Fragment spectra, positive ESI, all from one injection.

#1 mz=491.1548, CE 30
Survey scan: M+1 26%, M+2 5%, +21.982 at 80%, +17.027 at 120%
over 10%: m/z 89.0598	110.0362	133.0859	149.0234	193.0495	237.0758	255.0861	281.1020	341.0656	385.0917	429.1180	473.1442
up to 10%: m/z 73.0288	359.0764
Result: Likely formula C24H26O11 ([M+H]+, ion C24H27O11+). Estimated probability 0.98. It comes off at 11.5 min.
Peak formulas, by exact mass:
  73.0288 = C3H5O2+
  89.0598 = C4H9O2+
  110.0362 = C6H6O2+•
  149.0234 = C8H5O3+
  193.0495 = C10H9O4+
  237.0758 = C12H13O5+
  255.0861 = C12H15O6+
  281.1020 = C14H17O6+
  341.0656 = C18H13O7+
  359.0764 = C18H15O8+
  385.0917 = C20H17O8+
  429.1180 = C22H21O9+ (C2H6O2 lost)
  473.1442 = C24H25O10+ (H2O lost)

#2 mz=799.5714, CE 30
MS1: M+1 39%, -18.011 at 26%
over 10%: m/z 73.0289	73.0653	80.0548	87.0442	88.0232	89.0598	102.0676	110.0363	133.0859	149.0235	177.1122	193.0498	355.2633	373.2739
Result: Ion formula C48H79O9+; adduct and structure open. Another ion of the same compound would help confirm this. Estimated probability 0.91. It comes off at 11.7 min.
Peak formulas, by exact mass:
  73.0289 = C3H5O2+
  73.0653 = C4H9O+
  87.0442 = C4H7O2+
  110.0363 = C6H6O2+•
  149.0235 = C8H5O3+
  193.0498 = C10H9O4+
  355.2633 = C24H35O2+
  373.2739 = C24H37O3+

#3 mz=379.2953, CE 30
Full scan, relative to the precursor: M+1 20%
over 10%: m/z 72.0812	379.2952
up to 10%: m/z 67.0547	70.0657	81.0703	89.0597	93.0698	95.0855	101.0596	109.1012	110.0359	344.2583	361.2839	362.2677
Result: Likely formula C22H38N2O3 ([M+H]+, ion C22H39N2O3+). Estimated probability 0.79. It comes off at 11.4 min.
Peak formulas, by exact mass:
  67.0547 = C5H7+
  70.0657 = C4H8N+
  72.0812 = C4H10N+
  81.0703 = C6H9+
  93.0698 = C7H9+
  95.0855 = C7H11+
  101.0596 = C5H9O2+
  109.1012 = C8H13+
  110.0359 = C6H6O2+•
  344.2583 = C22H34NO2+ (H2O + NH3 lost)
  361.2839 = C22H37N2O2+ (H2O lost)
  362.2677 = C22H36NO3+ (NH3 lost)
  379.2952 = C22H39N2O3+ precursor

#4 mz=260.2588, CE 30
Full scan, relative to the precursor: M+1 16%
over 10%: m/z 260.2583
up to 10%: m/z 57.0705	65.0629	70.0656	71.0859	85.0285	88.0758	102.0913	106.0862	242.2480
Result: Ion formula C15H34NO2+; adduct and structure open. Class: Fatty Acyls. Estimated probability 1.00. It comes off at 11.7 min.
Peak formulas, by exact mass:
  57.0705 = C4H9+
  71.0859 = C5H11+
  242.2480 = C15H32NO+ (H2O lost)
  260.2583 = C15H34NO2+ precursor

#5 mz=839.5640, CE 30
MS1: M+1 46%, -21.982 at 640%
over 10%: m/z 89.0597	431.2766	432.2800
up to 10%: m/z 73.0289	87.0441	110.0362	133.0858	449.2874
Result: Ion formula C48H80NaO10+; adduct and structure open. Estimated probability 0.98. It comes off at 11.7 min.
Peak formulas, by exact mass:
  73.0289 = C3H5O2+
  87.0441 = C4H7O2+
  431.2766 = C24H40NaO5+
  449.2874 = C24H42NaO6+

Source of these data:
MS platform: Thermo Scientific Q Exactive Plus
Repository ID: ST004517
